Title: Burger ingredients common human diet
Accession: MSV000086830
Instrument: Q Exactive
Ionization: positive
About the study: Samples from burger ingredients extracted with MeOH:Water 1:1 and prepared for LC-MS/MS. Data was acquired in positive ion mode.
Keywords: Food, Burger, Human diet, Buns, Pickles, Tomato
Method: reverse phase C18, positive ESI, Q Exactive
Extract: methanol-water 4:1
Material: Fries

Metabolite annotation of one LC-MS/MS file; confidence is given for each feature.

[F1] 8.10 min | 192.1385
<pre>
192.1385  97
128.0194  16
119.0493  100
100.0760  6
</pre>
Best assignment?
Ion formula C12H18NO+; adduct and structure open. Likely class: Benzene and substituted derivatives. (p = 1.00).
Annotated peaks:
  m/z 100.0760 C5H10NO+ loss of C7H8
  m/z 119.0493 C8H7O+ loss of C4H11N
  m/z 192.1385 precursor

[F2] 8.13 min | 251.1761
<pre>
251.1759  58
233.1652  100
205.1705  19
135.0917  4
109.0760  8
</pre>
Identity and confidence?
Likely formula C14H22N2O2 ([M+H]+, ion C14H23N2O2+). (p = 0.90).
Annotated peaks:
  m/z 109.0760 C6H9N2+
  m/z 135.0917 C8H11N2+
  m/z 205.1705 C13H21N2+ loss of CH2O2
  m/z 233.1652 C14H21N2O+ loss of H2O
  m/z 251.1759 precursor

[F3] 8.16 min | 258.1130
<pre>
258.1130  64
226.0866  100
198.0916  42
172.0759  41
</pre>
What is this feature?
Ion formula C15H16NO3+; adduct and structure open. (p = 0.99).
Annotated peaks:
  m/z 172.0759 C11H10NO+ loss of C4H6O2
  m/z 198.0916 C13H12NO+ loss of C2H4O2
  m/z 226.0866 C14H12NO2+ loss of CH4O
  m/z 258.1130 precursor

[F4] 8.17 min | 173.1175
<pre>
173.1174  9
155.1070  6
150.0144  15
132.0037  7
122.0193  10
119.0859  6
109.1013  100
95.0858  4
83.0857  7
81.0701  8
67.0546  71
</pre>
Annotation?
Ion formula C9H17O3+; adduct and structure open. (p = 1.00).
Annotated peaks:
  m/z 67.0546 C5H7+
  m/z 81.0701 C6H9+ loss of C3H8O3
  m/z 83.0857 C6H11+ loss of C3H6O3
  m/z 95.0858 C7H11+ loss of C2H6O3
  m/z 109.1013 C8H13+ loss of CH2O2 + H2O
  m/z 119.0859 C9H11+ loss of 3 H2O
  m/z 155.1070 C9H15O2+ loss of H2O
  m/z 173.1174 precursor

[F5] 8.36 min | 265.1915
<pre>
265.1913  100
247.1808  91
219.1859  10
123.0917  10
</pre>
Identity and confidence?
Ion formula C15H25N2O2+; adduct and structure open. (p = 1.00).
Annotated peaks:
  m/z 123.0917 C7H11N2+
  m/z 219.1859 C14H23N2+ loss of CH2O2
  m/z 247.1808 C15H23N2O+ loss of H2O
  m/z 265.1913 precursor
